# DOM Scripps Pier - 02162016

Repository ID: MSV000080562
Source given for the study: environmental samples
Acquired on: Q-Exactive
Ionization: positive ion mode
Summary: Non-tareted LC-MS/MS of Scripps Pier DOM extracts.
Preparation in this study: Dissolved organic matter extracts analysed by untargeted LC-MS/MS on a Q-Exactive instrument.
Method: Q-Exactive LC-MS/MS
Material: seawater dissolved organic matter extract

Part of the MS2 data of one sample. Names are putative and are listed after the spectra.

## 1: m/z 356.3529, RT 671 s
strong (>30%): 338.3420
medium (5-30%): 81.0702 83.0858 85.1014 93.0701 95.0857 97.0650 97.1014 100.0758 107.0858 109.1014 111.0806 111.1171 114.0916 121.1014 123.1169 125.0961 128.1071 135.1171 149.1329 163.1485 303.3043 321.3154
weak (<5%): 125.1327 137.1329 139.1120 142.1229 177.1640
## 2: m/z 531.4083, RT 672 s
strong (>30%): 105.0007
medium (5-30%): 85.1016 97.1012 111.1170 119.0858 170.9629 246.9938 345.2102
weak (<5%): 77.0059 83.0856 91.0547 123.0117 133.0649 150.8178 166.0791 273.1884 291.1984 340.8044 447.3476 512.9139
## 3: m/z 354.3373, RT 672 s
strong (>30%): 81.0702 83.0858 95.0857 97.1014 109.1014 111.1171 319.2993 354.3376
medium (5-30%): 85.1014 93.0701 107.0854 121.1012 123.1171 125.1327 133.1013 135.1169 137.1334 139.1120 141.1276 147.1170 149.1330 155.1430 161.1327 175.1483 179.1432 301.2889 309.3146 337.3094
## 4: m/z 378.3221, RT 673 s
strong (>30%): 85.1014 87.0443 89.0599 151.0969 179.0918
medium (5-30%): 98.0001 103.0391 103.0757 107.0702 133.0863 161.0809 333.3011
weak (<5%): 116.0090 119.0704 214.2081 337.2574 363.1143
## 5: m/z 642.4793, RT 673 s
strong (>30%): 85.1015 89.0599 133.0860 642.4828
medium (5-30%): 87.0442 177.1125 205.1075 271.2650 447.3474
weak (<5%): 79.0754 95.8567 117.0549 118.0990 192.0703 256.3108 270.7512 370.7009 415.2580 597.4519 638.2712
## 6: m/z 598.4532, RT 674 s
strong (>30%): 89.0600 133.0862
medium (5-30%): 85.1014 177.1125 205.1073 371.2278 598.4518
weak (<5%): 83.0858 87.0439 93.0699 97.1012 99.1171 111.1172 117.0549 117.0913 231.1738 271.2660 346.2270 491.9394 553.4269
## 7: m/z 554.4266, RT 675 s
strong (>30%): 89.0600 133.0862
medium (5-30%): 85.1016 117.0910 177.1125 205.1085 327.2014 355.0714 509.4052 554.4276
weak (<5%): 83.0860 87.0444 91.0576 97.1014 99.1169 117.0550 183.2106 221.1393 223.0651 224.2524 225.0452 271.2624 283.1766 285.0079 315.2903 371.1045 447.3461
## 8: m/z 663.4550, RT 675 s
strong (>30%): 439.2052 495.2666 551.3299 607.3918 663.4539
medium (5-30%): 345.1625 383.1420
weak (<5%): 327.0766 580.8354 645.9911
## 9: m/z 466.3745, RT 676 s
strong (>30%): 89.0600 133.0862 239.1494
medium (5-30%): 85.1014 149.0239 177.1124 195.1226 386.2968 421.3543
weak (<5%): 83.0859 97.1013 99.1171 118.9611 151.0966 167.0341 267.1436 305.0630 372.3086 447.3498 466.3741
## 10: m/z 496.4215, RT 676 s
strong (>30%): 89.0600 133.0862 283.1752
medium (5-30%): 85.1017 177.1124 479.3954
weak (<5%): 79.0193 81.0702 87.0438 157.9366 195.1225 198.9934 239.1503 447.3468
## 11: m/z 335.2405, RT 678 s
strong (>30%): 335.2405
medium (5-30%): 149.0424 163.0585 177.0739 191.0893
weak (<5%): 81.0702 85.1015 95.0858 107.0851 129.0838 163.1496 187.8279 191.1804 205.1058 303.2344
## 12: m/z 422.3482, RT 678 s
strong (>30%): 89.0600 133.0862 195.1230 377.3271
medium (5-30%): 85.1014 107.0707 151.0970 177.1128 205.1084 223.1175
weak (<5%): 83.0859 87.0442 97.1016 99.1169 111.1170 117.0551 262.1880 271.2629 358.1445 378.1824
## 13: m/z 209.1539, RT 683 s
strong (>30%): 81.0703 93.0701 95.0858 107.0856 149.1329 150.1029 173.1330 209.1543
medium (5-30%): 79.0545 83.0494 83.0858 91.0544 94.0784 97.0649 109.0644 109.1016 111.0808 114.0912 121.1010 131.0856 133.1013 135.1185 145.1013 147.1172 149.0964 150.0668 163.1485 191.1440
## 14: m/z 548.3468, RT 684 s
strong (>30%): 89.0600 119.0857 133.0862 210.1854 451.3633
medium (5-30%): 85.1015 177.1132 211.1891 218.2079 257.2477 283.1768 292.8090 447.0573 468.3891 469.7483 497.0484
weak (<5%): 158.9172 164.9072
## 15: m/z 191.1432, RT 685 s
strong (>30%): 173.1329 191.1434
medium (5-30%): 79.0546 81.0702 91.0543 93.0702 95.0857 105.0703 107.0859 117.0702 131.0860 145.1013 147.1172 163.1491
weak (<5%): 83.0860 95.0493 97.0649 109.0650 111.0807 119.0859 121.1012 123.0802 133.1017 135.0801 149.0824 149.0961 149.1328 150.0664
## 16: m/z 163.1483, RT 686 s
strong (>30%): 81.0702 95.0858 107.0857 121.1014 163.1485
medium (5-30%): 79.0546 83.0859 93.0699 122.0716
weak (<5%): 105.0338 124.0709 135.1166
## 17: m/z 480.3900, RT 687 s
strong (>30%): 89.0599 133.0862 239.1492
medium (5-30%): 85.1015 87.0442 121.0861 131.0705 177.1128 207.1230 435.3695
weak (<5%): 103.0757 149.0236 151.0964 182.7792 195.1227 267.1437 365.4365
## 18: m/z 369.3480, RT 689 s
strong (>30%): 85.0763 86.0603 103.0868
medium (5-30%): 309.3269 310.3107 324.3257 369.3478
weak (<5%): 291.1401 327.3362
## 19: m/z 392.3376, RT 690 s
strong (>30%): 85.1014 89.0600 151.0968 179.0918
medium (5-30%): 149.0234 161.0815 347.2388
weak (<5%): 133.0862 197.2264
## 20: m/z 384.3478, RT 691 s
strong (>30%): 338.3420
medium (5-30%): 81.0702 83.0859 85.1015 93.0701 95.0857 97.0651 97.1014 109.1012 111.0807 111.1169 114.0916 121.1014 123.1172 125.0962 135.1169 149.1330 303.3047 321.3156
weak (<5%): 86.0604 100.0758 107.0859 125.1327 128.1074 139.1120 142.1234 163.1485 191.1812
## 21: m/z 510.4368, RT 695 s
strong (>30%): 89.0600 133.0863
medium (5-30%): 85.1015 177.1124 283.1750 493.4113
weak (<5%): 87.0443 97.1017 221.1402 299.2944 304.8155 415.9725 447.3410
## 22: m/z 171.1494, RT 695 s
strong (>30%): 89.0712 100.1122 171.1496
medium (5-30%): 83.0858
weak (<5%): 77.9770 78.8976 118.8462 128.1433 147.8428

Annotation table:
1 (356.3529): Composition C22H46NO2+; not identified further. Likely class: Fatty Acyls.
2 (531.4083): Ion C30H59O5S+, likely [M+H]+ of C30H58O5S; structure open.
Chance of each structure for C30H58O5S [M+H]+: Didodecyl 3,3'-sulphinylbispropionate, CCCCCCCCCCCCOC(=O)CC[S+]([O-])CCC(=O)OCCCCCCCCCCCC: 30%; CCCCCCCCCCCCOC(=O)CCSCCC(=O)OCCCCCCC(O)CCCCC: 4%; CCCCCCCCCCCCOC(=O)CCSCC(O)C(=O)OCCCCCCCCCCCC: 3%; CCCCCCCCCCCCOC(=O)CCSCCC(=O)OCCCCCCCCCCCCO (in silico): 3%; something else: 60%
3 (354.3373): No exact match. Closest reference: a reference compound, NCCCCCCCCCCCCCCCC(=O)C1CCCCC1 ([M+H]+ 338.3417), shifted by +15.9949 (+O). Likely C22H43NO2, observed as [M+H]+. The scaffold is a hypothesis.
4 (378.3221): Ion C20H44NO5+, likely [M+NH4]+ of C20H40O5; structure open. (p = 0.94)
5 (642.4793): Ion C32H68NO11+, likely [M+NH4]+ of C32H64O11; structure open.
6 (598.4532): Ion C30H64NO10+, likely [M+NH4]+ of C30H60O10; structure open. Likely class: Carboxylic acids and derivatives. (p = 0.97).
Chance of each structure for C30H60O10 [M+NH4]+: CCCCCCCCCCCCCC(=O)OCCOCCOCCOCCOCCOCCOCCOCCO: 22%; something else: 78%
7 (554.4266): Ion C28H60NO9+, likely [M+NH4]+ of C28H56O9; structure open. Likely class: Carboxylic acids and derivatives. (p = 0.94).
Chance of each structure for C28H56O9 [M+NH4]+: CCCCCCCCCCCCCOCCOCCOCCOCCOCCOCCOCCOC=O (in silico): 14%; something else: 86%
8 (663.4550): Neutral losses: C4H8 (butene) to 607.3918. Tris(2,4-di-tert-butylphenyl)phosphate, C42H63O4P, [M+H]+, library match (level 2). SMILES CC(C)(C)c1ccc(OP(=O)(Oc2ccc(C(C)(C)C)cc2C(C)(C)C)Oc2ccc(C(C)(C)C)cc2C(C)(C)C)c(C(C)(C)C)c1
9 (466.3745): Ion C24H52NO7+, likely [M+NH4]+ of C24H48O7; structure open.
10 (496.4215): Fragment formulas: 283.1752 C12H27O7+, 85.1017 C6H13+. Ion C26H58NO7+, likely [M+NH4]+ of C26H54O7; structure open. (p = 0.92).
Chance of each structure for C26H54O7 [M+NH4]+: 3,6,9,12,15,18-Hexaoxadotriacontan-1-ol, CCCCCCCCCCCCCCOCCOCCOCCOCCOCCOCCO: 30%; CCCCCCCCCCCCC(C)OCCOCCOCCOCCOCCOCCO (in silico): 7%; something else: 63%
11 (335.2405): Formula only (level 4): ion C21H35OS+; adduct uncertain.
12 (422.3482): Fragments: 377.3271 C21H45O5+, 223.1175 C9H19O6+, 195.1230 C8H19O5+, 85.1014 C6H13+. Ion C22H48NO6+, likely [M+NH4]+ of C22H44O6; structure open. Likely class: Carboxylic acids and derivatives. (p = 0.94).
Chance of each structure for C22H44O6 [M+NH4]+: CCCCCCCCCCCCCOCCOCCOCCOCCOC=O (in silico): 12%; something else: 88%
13 (209.1539): Composition C13H21O2+; not identified further.
14 (548.3468): Composition C24H54NO10S+; not identified further. Likely class: Organic sulfuric acids and derivatives.
15 (191.1432): Main product ions: 173.1329 C13H17+, 147.1172 C11H15+, 131.0860 C10H11+, 107.0859 C8H11+, 93.0702 C7H9+, 81.0702 C6H9+. Composition C13H19O+; not identified further. (p = 1.00) Possibly an in-source product of 13.
16 (163.1483): Composition C12H19+; not identified further.
17 (480.3900): Ion formula probably C25H54NO7+. (p = 0.66)
18 (369.3480): Fragments: 310.3107 C20H40NO+, 103.0868 C4H11N2O+, 86.0603 C4H8NO+, 85.0763 C4H9N2+. Ion C22H45N2O2+, likely [M+H]+ of C22H44N2O2; structure open. (p = 0.98).
Chance of each structure for C22H44N2O2 [M+H]+: CCCCCCCCCCCCCCCCCC(=O)NCCNC(C)=O (in silico): 17%; something else: 83%
19 (392.3376): Main product ions: 179.0918 C7H15O5+, 161.0815 C7H13O4+, 151.0968 C6H15O4+, 85.1014 C6H13+. Ion formula probably C21H46NO5+. (p = 0.67)
20 (384.3478): Fragment formulas: 338.3420 C22H44NO+, 321.3156 C22H41O+, 303.3047 C22H39+, 97.1014 C7H13+, 95.0857 C7H11+, 83.0859 C6H11+. Ion C23H46NO3+, likely [M+H]+ of C23H45NO3; structure open. (p = 0.98).
Chance of each structure for C23H45NO3 [M+H]+: 23-amino-23-oxotricosanoic acid, NC(=O)CCCCCCCCCCCCCCCCCCCCCC(=O)O: 14%; something else: 86%
21 (510.4368): Ion C27H60NO7+, likely [M+NH4]+ of C27H56O7; structure open. (p = 0.98).
Chance of each structure for C27H56O7 [M+NH4]+: CCCCCCCCCCCCCCCOCCOCCOCCOCCOCCOCCO: 50%; something else: 50%
22 (171.1494): Ion C9H19N2O+, likely [M+H]+ of C9H18N2O; structure open.
Chance of each structure for C9H18N2O [M+H]+: 1-Cyclohexyl-3-ethylurea, CCNC(=O)NC1CCCCC1: 24%; 2-amino-N-cyclohexylpropanamide, CC(N)C(=O)NC1CCCCC1: 7%; something else: 69%
